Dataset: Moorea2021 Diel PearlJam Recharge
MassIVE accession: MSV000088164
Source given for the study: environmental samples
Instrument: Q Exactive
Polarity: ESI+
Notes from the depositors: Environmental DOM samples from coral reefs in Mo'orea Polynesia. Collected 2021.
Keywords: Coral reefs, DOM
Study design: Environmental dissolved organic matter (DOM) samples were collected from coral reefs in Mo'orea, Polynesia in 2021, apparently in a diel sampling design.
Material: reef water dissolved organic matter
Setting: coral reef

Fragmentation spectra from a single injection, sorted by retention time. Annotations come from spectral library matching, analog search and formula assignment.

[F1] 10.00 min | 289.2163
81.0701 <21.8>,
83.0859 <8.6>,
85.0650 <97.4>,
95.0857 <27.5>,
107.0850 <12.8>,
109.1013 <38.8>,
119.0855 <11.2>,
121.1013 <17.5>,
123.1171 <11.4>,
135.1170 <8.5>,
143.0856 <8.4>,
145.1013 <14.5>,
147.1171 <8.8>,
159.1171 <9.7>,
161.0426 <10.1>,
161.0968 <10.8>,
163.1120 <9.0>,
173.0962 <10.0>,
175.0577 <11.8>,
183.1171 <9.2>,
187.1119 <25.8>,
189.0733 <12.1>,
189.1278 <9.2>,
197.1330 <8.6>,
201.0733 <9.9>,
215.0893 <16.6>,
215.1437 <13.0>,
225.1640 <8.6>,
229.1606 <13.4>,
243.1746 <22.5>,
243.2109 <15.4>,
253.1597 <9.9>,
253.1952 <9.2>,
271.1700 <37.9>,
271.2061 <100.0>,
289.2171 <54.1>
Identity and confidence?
The ion is C19H29O2+. (p = 1.00).
Peak formulas, by exact mass: m/z 289.2171 precursor; m/z 271.2061 C19H27O+ (H2O lost); m/z 253.1952 C19H25+ (2 H2O lost); m/z 243.2109 C18H27+ (CH2O2 lost); m/z 243.1746 C17H23O+ (C2H6O lost); m/z 225.1640 C17H21+ (C2H8O2 lost); m/z 215.1437 C15H19O+ (C4H10O lost); m/z 189.1278 C13H17O+; m/z 187.1119 C13H15O+; m/z 173.0962 C12H13O+; m/z 163.1120 C11H15O+; m/z 161.0968 C11H13O+; m/z 159.1171 C12H15+; m/z 147.1171 C11H15+; m/z 145.1013 C11H13+; m/z 143.0856 C11H11+; m/z 135.1170 C10H15+; m/z 123.1171 C9H15+; m/z 121.1013 C9H13+; m/z 119.0855 C9H11+; m/z 109.1013 C8H13+; m/z 107.0850 C8H11+; m/z 95.0857 C7H11+; m/z 85.0650 C5H9O+; m/z 83.0859 C6H11+; m/z 81.0701 C6H9+

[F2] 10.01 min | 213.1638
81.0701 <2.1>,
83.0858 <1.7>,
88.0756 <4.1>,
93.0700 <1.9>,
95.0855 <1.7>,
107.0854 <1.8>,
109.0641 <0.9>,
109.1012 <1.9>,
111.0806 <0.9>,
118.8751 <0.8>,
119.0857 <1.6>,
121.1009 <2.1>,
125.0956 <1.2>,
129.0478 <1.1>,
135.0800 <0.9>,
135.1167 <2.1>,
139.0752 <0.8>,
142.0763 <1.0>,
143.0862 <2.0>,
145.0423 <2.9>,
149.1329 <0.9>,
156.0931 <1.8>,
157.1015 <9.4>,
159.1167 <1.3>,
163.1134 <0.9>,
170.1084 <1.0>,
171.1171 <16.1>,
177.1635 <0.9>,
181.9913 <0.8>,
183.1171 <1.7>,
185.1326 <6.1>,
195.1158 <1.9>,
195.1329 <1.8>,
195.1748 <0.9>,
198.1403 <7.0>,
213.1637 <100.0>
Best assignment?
The ion is C16H21+. (p = 1.00).
Peak formulas, by exact mass: m/z 213.1637 precursor; m/z 198.1403 C15H18+•; m/z 185.1326 C14H17+ (C2H4 lost); m/z 183.1171 C14H15+ (C2H6 lost); m/z 171.1171 C13H15+ (C3H6 lost); m/z 159.1167 C12H15+ (C4H6 lost); m/z 157.1015 C12H13+ (C4H8 lost); m/z 156.0931 C12H12+•; m/z 149.1329 C11H17+ (C5H4 lost); m/z 143.0862 C11H11+ (C5H10 lost); m/z 135.1167 C10H15+ (C6H6 lost); m/z 121.1009 C9H13+ (C7H8 lost); m/z 119.0857 C9H11+ (C7H10 lost); m/z 109.1012 C8H13+; m/z 107.0854 C8H11+; m/z 95.0855 C7H11+; m/z 93.0700 C7H9+; m/z 83.0858 C6H11+; m/z 81.0701 C6H9+

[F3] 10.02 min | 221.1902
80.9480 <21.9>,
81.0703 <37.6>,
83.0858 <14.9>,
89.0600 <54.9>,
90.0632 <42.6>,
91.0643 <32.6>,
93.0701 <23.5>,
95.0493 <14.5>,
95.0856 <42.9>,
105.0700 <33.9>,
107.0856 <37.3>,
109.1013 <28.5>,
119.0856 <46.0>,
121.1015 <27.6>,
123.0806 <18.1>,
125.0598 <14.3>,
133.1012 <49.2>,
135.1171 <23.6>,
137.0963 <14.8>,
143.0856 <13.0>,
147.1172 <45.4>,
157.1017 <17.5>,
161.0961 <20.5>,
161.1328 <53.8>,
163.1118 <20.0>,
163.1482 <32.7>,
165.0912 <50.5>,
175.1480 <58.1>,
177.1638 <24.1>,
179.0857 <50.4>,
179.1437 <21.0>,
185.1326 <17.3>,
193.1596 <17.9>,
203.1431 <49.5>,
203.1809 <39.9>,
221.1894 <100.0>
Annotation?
The ion is C15H25O+. (p = 1.00).
Peak formulas, by exact mass: m/z 221.1894 precursor; m/z 193.1596 C13H21O+ (C2H4 lost); m/z 179.1437 C12H19O+ (C3H6 lost); m/z 177.1638 C13H21+ (C2H4O lost); m/z 175.1480 C13H19+ (C2H6O lost); m/z 163.1482 C12H19+ (C3H6O lost); m/z 163.1118 C11H15O+ (C4H10 lost); m/z 161.1328 C12H17+ (C3H8O lost); m/z 147.1172 C11H15+ (C4H10O lost); m/z 137.0963 C9H13O+ (C6H12 lost); m/z 135.1171 C10H15+ (C5H10O lost); m/z 133.1012 C10H13+ (C5H12O lost); m/z 123.0806 C8H11O+ (C7H14 lost); m/z 121.1015 C9H13+; m/z 119.0856 C9H11+; m/z 109.1013 C8H13+; m/z 107.0856 C8H11+; m/z 105.0700 C8H9+; m/z 95.0856 C7H11+; m/z 95.0493 C6H7O+; m/z 93.0701 C7H9+; m/z 83.0858 C6H11+; m/z 81.0703 C6H9+

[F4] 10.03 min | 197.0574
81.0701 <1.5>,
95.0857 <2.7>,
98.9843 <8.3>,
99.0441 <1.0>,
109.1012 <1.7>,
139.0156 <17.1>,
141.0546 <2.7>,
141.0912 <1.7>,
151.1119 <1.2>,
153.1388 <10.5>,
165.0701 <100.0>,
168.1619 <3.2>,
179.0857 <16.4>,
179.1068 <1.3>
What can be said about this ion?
No confident match or formula.

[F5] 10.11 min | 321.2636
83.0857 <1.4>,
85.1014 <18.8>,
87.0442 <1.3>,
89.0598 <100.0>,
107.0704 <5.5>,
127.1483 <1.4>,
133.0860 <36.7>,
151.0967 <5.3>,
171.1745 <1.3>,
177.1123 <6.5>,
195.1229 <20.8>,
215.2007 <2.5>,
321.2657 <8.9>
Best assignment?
The ion is C17H37O5+. (p = 1.00).
Peak formulas, by exact mass: m/z 321.2657 precursor; m/z 195.1229 C8H19O5+; m/z 151.0967 C6H15O4+; m/z 107.0704 C4H11O3+; m/z 85.1014 C6H13+

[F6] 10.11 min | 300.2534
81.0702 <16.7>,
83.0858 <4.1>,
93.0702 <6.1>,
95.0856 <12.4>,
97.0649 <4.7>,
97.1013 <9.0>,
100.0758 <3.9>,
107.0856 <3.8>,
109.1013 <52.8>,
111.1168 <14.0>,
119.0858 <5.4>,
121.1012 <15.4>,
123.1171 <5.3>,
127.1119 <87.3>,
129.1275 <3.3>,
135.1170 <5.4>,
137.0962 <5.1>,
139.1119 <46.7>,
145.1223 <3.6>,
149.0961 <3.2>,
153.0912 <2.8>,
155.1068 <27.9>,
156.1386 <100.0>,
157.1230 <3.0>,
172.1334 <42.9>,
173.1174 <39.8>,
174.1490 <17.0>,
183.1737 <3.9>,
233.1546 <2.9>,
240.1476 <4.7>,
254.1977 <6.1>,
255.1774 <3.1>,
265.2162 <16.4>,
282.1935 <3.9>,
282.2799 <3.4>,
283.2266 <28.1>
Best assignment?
The ion is C17H34NO3+. (p = 0.99).
Peak formulas, by exact mass: m/z 283.2266 C17H31O3+ (NH3 lost); m/z 265.2162 C17H29O2+ (H2O + NH3 lost); m/z 174.1490 C9H20NO2+; m/z 173.1174 C9H17O3+; m/z 172.1334 C9H18NO2+; m/z 156.1386 C9H18NO+; m/z 155.1068 C9H15O2+; m/z 139.1119 C9H15O+; m/z 137.0962 C9H13O+; m/z 135.1170 C10H15+; m/z 127.1119 C8H15O+; m/z 123.1171 C9H15+; m/z 121.1012 C9H13+; m/z 119.0858 C9H11+; m/z 111.1168 C8H15+; m/z 109.1013 C8H13+; m/z 97.1013 C7H13+; m/z 97.0649 C6H9O+; m/z 95.0856 C7H11+; m/z 93.0702 C7H9+; m/z 83.0858 C6H11+; m/z 81.0702 C6H9+

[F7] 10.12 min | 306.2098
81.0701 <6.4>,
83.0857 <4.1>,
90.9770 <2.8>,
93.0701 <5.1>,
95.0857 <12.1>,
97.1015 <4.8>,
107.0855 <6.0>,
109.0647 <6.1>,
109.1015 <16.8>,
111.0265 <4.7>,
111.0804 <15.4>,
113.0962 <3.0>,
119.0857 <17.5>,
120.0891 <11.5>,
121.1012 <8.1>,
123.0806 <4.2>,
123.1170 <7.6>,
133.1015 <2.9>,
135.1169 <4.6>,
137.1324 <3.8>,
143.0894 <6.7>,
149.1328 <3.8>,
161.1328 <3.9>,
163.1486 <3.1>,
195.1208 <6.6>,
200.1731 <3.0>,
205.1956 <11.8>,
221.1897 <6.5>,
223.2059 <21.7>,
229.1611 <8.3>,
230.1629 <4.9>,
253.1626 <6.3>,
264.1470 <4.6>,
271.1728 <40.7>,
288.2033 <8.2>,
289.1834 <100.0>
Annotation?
C15H32NO3S+; most likely C15H28O3S as [M+NH4]+. No structure assigned. (p = 0.91).
Peak formulas, by exact mass: m/z 289.1834 C15H29O3S+ (NH3 lost); m/z 271.1728 C15H27O2S+ (H2O + NH3 lost); m/z 253.1626 C15H25OS+ (2 H2O + NH3 lost); m/z 223.2059 C15H27O+ (H5NO2S lost); m/z 221.1897 C15H25O+ (H7NO2S lost); m/z 205.1956 C15H25+; m/z 195.1208 C12H19S+; m/z 143.0894 C8H15S+; m/z 135.1169 C10H15+; m/z 123.1170 C9H15+; m/z 123.0806 C8H11O+; m/z 121.1012 C9H13+; m/z 119.0857 C9H11+; m/z 111.0804 C7H11O+; m/z 111.0265 C6H7S+; m/z 109.1015 C8H13+; m/z 109.0647 C7H9O+; m/z 107.0855 C8H11+; m/z 97.1015 C7H13+; m/z 95.0857 C7H11+; m/z 93.0701 C7H9+; m/z 83.0857 C6H11+; m/z 81.0701 C6H9+

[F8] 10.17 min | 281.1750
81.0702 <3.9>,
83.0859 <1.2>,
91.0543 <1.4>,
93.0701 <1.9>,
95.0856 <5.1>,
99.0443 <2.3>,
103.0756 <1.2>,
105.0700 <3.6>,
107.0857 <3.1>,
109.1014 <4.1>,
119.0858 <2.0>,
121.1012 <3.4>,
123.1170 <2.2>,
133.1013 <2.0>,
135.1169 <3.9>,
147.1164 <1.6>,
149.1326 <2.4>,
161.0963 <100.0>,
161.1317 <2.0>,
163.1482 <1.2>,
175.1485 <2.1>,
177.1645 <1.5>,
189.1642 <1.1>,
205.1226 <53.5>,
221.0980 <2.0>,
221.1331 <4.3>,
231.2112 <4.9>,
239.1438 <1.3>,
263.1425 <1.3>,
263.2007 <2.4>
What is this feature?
C16H25O4+; most likely C16H24O4 as [M+H]+. No structure assigned. (p = 1.00).
Peak formulas, by exact mass: m/z 205.1226 C13H17O2+ (C3H8O2 lost); m/z 161.0963 C11H13O+; m/z 109.1014 C8H13+; m/z 95.0856 C7H11+
Ranked candidates for C16H24O4 [M+H]+: COCCOCCOC(=O)c1ccc(C(C)(C)C)cc1 (in silico) 0.18; something else 0.82

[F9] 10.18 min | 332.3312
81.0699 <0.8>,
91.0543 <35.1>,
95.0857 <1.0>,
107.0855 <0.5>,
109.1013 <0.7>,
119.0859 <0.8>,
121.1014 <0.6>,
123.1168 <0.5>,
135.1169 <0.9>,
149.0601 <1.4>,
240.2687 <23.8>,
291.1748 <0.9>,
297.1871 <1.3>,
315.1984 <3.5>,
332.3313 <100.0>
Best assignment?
The ion is C23H42N+. (p = 1.00).
Peak formulas, by exact mass: m/z 332.3313 precursor; m/z 240.2687 C16H34N+ (C7H8 lost); m/z 91.0543 C7H7+

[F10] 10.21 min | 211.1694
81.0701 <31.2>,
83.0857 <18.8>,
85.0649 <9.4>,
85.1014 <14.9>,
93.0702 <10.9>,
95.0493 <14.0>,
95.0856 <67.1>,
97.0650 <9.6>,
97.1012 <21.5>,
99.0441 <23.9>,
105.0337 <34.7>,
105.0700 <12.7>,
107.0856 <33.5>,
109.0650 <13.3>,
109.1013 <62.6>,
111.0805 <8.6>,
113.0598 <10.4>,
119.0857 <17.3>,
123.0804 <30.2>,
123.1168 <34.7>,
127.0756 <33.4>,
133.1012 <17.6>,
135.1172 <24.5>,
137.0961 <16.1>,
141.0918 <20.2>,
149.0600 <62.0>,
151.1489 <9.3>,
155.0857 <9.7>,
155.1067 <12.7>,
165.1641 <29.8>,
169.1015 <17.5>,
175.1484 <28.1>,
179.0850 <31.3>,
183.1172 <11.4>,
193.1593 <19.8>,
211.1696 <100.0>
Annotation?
C13H23O2+; most likely C13H22O2 as [M+H]+. No structure assigned. (p = 0.94).
Peak formulas, by exact mass: m/z 211.1696 precursor; m/z 193.1593 C13H21O+ (H2O lost); m/z 175.1484 C13H19+ (2 H2O lost); m/z 165.1641 C12H21+ (CH2O2 lost); m/z 155.1067 C9H15O2+ (C4H8 lost); m/z 151.1489 C11H19+ (C2H4O2 lost); m/z 141.0918 C8H13O2+ (C5H10 lost); m/z 137.0961 C9H13O+ (C4H10O lost); m/z 135.1172 C10H15+ (C3H8O2 lost); m/z 133.1012 C10H13+ (C3H10O2 lost); m/z 127.0756 C7H11O2+ (C6H12 lost); m/z 123.1168 C9H15+ (C4H8O2 lost); m/z 123.0804 C8H11O+ (C5H12O lost); m/z 113.0598 C6H9O2+ (C7H14 lost); m/z 111.0805 C7H11O+; m/z 109.1013 C8H13+; m/z 109.0650 C7H9O+; m/z 107.0856 C8H11+; m/z 105.0700 C8H9+; m/z 99.0441 C5H7O2+; m/z 97.1012 C7H13+; m/z 97.0650 C6H9O+; m/z 95.0856 C7H11+; m/z 95.0493 C6H7O+; m/z 93.0702 C7H9+; m/z 85.1014 C6H13+; m/z 85.0649 C5H9O+; m/z 83.0857 C6H11+; m/z 81.0701 C6H9+

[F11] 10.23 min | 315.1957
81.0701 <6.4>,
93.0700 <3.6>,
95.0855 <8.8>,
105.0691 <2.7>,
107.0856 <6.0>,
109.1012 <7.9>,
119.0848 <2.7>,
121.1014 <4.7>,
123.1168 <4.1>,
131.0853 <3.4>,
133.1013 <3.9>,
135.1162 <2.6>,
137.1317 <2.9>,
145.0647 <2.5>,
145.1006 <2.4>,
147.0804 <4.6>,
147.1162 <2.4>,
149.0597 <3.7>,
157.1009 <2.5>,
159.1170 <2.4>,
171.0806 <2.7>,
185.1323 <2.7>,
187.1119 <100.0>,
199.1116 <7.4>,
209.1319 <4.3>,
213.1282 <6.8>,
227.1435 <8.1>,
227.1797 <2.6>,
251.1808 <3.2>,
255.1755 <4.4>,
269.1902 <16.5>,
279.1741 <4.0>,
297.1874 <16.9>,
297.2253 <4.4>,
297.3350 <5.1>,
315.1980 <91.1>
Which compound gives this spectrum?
Level 3: C20H26O3 | [M+H]+ | 1,4a-dimethyl-9-oxo-7-propan-2-yl-3,4,10,10a-tetrahydro-2H-phenanthrene-1-carboxylic acid or isomer | CC(C)c1ccc2c(c1)C(=O)CC1C(C)(C(=O)O)CCCC21C.
Peak formulas, by exact mass: m/z 315.1980 precursor; m/z 269.1902 C19H25O+ (CH2O2 lost); m/z 227.1797 C17H23+ (C3H4O3 lost); m/z 227.1435 C16H19O+ (C4H8O2 lost); m/z 213.1282 C15H17O+; m/z 209.1319 C16H17+; m/z 199.1116 C14H15O+; m/z 187.1119 C13H15O+; m/z 171.0806 C12H11O+; m/z 147.0804 C10H11O+; m/z 145.0647 C10H9O+; m/z 131.0853 C10H11+

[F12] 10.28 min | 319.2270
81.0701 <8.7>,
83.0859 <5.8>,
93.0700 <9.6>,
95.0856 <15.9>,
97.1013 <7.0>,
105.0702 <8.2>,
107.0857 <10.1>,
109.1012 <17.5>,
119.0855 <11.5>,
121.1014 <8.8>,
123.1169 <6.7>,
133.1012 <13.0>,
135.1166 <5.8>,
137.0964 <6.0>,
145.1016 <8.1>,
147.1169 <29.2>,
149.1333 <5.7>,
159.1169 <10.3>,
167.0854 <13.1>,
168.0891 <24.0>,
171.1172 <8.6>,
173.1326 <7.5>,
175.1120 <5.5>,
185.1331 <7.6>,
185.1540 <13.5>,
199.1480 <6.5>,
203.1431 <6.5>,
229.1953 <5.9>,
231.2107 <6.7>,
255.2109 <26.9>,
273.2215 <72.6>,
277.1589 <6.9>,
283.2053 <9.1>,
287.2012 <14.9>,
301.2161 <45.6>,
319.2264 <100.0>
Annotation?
The ion is C20H31O3+. (p = 1.00).
Peak formulas, by exact mass: m/z 319.2264 precursor; m/z 301.2161 C20H29O2+ (H2O lost); m/z 287.2012 C19H27O2+ (CH4O lost); m/z 283.2053 C20H27O+ (2 H2O lost); m/z 273.2215 C19H29O+ (CH2O2 lost); m/z 255.2109 C19H27+ (CH2O2 + H2O lost); m/z 231.2107 C17H27+ (C3H4O3 lost); m/z 229.1953 C17H25+ (C3H6O3 lost); m/z 203.1431 C14H19O+; m/z 199.1480 C15H19+; m/z 185.1540 C11H21O2+; m/z 185.1331 C14H17+; m/z 175.1120 C12H15O+; m/z 173.1326 C13H17+; m/z 171.1172 C13H15+; m/z 167.0854 C13H11+; m/z 159.1169 C12H15+; m/z 149.1333 C11H17+; m/z 147.1169 C11H15+; m/z 145.1016 C11H13+; m/z 137.0964 C9H13O+; m/z 135.1166 C10H15+; m/z 133.1012 C10H13+; m/z 123.1169 C9H15+; m/z 121.1014 C9H13+; m/z 119.0855 C9H11+; m/z 109.1012 C8H13+; m/z 107.0857 C8H11+; m/z 105.0702 C8H9+; m/z 97.1013 C7H13+; m/z 95.0856 C7H11+; m/z 93.0700 C7H9+; m/z 83.0859 C6H11+; m/z 81.0701 C6H9+
